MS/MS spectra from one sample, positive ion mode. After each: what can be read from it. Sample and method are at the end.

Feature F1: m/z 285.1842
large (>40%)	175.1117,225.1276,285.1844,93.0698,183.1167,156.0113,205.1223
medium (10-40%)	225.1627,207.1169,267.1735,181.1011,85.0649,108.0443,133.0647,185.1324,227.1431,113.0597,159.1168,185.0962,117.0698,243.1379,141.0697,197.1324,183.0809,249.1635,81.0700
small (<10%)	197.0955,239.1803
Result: Main product ions: 225.1276 C16H17O+, 183.1167 C14H15+, 175.1117 C12H15O+, 93.0698 C7H9+. Tentative composition C19H25O2+. Retention time: 9.8 min.

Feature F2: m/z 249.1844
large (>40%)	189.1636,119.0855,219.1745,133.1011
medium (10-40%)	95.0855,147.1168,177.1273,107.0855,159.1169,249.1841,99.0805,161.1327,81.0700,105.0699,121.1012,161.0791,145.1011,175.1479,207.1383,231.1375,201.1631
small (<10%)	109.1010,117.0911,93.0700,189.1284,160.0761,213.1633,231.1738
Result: Main product ions: 219.1745 C15H23O+, 189.1636 C14H21+, 133.1011 C10H13+, 119.0855 C9H11+. The ion is C16H25O2+. Retention time: 9.5 min.

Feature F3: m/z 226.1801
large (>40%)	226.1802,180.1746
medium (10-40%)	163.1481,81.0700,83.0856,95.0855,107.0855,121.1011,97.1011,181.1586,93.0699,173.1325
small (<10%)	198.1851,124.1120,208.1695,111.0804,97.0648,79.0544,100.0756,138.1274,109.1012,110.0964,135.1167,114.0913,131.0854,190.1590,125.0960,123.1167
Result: Peaks explained: 180.1746 C12H22N+, 163.1481 C12H19+. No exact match. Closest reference: Brassylic acid, O=C(O)CCCCCCCCCCCC(=O)O ([M+H-H2O]+ 227.1642), shifted by -0.9840 (+HN -O). Ion formula C13H24NO2+. Likely change: O replaced by NH (such as acid to amide). The scaffold is a hypothesis. Retention time: 9.1 min.

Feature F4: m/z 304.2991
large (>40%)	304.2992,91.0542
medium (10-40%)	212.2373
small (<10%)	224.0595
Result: Main product ions: 212.2373 C14H30N+, 91.0542 C7H7+. The ion is C21H38N+. Retention time: 9.5 min.

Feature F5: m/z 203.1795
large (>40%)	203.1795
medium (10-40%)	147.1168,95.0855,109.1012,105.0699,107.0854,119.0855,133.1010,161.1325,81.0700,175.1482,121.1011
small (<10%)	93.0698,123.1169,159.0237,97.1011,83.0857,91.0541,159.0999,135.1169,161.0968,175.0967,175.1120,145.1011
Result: Fragments: 147.1168 C11H15+, 109.1012 C8H13+, 95.0855 C7H11+. The ion is C15H23+. Retention time: 9.6 min.

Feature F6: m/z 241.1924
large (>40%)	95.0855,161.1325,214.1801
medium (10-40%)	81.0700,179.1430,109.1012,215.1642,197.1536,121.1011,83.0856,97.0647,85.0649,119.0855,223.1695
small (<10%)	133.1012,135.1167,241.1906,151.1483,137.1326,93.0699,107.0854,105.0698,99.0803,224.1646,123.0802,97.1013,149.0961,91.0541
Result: Fragment formulas: 214.1801 C12H24NO2+, 179.1430 C12H19O+, 161.1325 C12H17+, 109.1012 C8H13+, 95.0855 C7H11+, 81.0700 C6H9+. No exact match. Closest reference: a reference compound, C[N+]12CCCCC1C(COC(=O)CCN)CCC2 ([M]+ 255.2067), shifted by -14.0157 (-CH2). Ion formula C13H25N2O2+. Treat the relationship as a lead only. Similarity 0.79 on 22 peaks. Retention time: 9.0 min.

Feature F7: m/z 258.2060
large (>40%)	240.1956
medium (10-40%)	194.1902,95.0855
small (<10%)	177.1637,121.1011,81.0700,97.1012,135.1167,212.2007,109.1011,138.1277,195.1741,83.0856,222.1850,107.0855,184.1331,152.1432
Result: Main product ions: 240.1956 C14H26NO2+, 194.1902 C13H24N+, 95.0855 C7H11+. Ion C14H28NO3+, likely [M+H]+ of C14H27NO3; structure open. Retention time: 9.6 min.
Possible structures for C14H27NO3 [M+H]+ (probability): 14-amino-14-oxotetradecanoic acid, NC(=O)CCCCCCCCCCCCC(=O)O (in silico) (12%) | 14-amino-7-oxotetradecanoic acid, NCCCCCCCC(=O)CCCCCC(=O)O (6%) | other (82%)

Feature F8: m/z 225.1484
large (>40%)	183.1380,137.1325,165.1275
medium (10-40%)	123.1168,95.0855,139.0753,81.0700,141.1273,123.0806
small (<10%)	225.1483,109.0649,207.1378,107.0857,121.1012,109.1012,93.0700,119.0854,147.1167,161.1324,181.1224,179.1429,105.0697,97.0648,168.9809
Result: Fragment formulas: 183.1380 C11H19O2+, 137.1325 C10H17+. The ion is C13H21O3+. Retention time: 9.1 min.

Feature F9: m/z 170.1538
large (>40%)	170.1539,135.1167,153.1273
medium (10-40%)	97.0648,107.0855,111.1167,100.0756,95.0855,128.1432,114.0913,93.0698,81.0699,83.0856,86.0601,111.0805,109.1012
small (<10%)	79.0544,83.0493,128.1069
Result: Fragments: 153.1273 C10H17O+, 135.1167 C10H15+, 107.0855 C8H11+, 97.0648 C6H9O+. The ion is C10H20NO+. Retention time: 9.8 min.

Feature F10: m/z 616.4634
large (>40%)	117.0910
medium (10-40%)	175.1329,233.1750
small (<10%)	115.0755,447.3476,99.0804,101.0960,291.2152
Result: Fragment formulas: 175.1329 C9H19O3+, 117.0910 C6H13O2+. [M+NH4]+ of C30H62O11: PPG (10), CC(O)COC(C)COC(C)COC(C)COC(C)COC(C)COC(C)COC(C)COC(C)COC(C)CO, or an isomer much like it. Class: Organooxygen compounds. Retention time: 9.8 min.
Possible structures for C30H62O11 [M+NH4]+ (probability): PPG (10), CC(O)COC(C)COC(C)COC(C)COC(C)COC(C)COC(C)COC(C)COC(C)COC(C)CO (48%) | CC(O)COC(C)COC(C)COC(C)COC(C)COCC(C)OCC(C)OCC(C)OCC(C)OCC(C)O (10%) | other (42%)

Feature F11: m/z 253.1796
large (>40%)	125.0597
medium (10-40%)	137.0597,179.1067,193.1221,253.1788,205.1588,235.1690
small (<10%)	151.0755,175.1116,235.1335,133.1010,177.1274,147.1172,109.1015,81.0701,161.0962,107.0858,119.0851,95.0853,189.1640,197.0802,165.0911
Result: Fragment formulas: 137.0597 C8H9O2+, 125.0597 C7H9O2+. The ion is C15H25O3+. Retention time: 9.7 min.

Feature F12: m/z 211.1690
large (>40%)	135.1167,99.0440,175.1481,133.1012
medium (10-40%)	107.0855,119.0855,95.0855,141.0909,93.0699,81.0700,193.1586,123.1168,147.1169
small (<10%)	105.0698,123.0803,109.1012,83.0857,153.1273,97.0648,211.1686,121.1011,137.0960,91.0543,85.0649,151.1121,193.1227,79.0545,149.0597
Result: Main product ions: 175.1481 C13H19+, 135.1167 C10H15+, 99.0440 C5H7O2+. Ion C13H23O2+, likely [M+H]+ of C13H22O2; structure open. Retention time: 8.9 min.

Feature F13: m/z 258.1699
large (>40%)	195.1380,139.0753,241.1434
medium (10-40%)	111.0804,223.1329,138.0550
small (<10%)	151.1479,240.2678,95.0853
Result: Assigned ions: 241.1434 C13H21O4+, 195.1380 C12H19O2+, 139.0753 C8H11O2+. The ion is C13H24NO4+. Retention time: 9.2 min.

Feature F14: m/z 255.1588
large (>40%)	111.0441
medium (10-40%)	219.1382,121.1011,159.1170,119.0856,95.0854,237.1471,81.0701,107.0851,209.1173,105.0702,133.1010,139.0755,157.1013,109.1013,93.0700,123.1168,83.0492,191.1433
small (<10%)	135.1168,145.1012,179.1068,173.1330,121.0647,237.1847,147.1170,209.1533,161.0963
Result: Fragments: 219.1382 C14H19O2+, 121.1011 C9H13+, 111.0441 C6H7O2+. Ion C14H23O4+, likely [M+H]+ of C14H22O4; structure open. Retention time: 9.0 min.

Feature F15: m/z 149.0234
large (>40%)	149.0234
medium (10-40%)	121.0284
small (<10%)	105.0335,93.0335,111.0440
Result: Assigned ions: 121.0284 C7H5O2+, 105.0335 C7H5O+, 93.0335 C6H5O+. The ion is C8H5O3+. Retention time: 9.3 min.

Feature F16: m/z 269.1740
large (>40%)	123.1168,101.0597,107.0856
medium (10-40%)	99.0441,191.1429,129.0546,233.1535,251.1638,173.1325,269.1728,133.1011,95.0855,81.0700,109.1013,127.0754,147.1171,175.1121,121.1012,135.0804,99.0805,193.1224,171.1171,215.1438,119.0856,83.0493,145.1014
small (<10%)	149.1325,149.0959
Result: Assigned ions: 123.1168 C9H15+, 101.0597 C5H9O2+. The ion is C15H25O4+. Retention time: 9.0 min.

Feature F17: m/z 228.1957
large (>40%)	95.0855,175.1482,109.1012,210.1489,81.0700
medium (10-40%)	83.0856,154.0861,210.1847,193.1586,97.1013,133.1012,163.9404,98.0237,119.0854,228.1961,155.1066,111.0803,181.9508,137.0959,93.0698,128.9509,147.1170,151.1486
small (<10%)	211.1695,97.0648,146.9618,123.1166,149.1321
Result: Assigned ions: 175.1482 C13H19+, 95.0855 C7H11+. The ion is C13H26NO2+. Retention time: 9.9 min.

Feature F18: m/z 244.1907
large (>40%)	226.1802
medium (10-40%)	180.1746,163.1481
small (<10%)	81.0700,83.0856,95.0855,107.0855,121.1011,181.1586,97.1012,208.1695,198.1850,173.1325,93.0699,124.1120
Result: Assigned ions: 226.1802 C13H24NO2+, 180.1746 C12H22N+, 163.1481 C12H19+, 81.0700 C6H9+. Ion C13H26NO3+, likely [M+H]+ of C13H25NO3; structure open. Class: Fatty Acyls. Retention time: 9.1 min.
Possible structures for C13H25NO3 [M+H]+ (probability): 13-amino-13-oxotridecanoic acid, NC(=O)CCCCCCCCCCCC(=O)O (in silico) (21%) | other (79%)

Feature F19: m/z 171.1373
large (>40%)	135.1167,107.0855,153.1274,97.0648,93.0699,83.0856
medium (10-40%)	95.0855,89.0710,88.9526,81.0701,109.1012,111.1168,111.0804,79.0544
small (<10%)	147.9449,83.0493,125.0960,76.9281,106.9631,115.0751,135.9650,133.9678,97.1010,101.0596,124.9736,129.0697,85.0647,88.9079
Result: Assigned ions: 153.1274 C10H17O+, 135.1167 C10H15+, 107.0855 C8H11+, 97.0648 C6H9O+, 93.0699 C7H9+, 83.0856 C6H11+. Ion C10H19O2+, likely [M+H]+ of C10H18O2; structure open. Retention time: 9.0 min.
Possible structures for C10H18O2 [M+H]+ (probability): 3-propan-2-ylheptane-2,6-dione, CC(=O)CCC(C(C)=O)C(C)C (21%) | delta-Decalactone, CCCCCC1CCCC(=O)O1 (8%) | decane-2,9-dione, CC(=O)CCCCCCC(C)=O (4%) | other (67%)

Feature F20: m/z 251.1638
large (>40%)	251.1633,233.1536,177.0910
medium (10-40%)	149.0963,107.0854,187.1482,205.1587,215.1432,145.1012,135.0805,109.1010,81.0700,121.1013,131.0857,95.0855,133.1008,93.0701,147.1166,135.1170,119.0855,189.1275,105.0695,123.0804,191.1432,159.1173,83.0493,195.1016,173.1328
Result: Main product ions: 233.1536 C15H21O2+, 177.0910 C11H13O2+. Ion C15H23O3+, likely [M+H]+ of C15H22O3; structure open. Retention time: 9.4 min.

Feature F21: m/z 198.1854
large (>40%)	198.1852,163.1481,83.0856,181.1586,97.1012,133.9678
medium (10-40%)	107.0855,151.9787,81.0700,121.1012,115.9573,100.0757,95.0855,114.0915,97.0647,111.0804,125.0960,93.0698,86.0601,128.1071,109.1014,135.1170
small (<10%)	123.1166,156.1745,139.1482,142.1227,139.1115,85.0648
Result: Assigned ions: 181.1586 C12H21O+, 163.1481 C12H19+, 83.0856 C6H11+. Level 3: related to the [M+H-H2O]+ ion of 3-hydroxylauric acid, CCCCCCCCCC(O)CC(=O)O, with +HN -O (-0.9840 Da). Ion formula C12H24NO+. Reads as O replaced by NH (such as acid to amide). The formula is firmer than the structure. Retention time: 9.2 min.

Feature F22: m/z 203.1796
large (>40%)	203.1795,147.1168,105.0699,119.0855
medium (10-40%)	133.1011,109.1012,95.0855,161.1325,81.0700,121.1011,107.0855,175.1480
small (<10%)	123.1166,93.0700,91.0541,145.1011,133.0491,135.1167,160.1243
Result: Fragments: 147.1168 C11H15+, 133.1011 C10H13+, 119.0855 C9H11+, 109.1012 C8H13+, 105.0699 C8H9+, 95.0855 C7H11+. The ion is C15H23+. Retention time: 8.9 min.
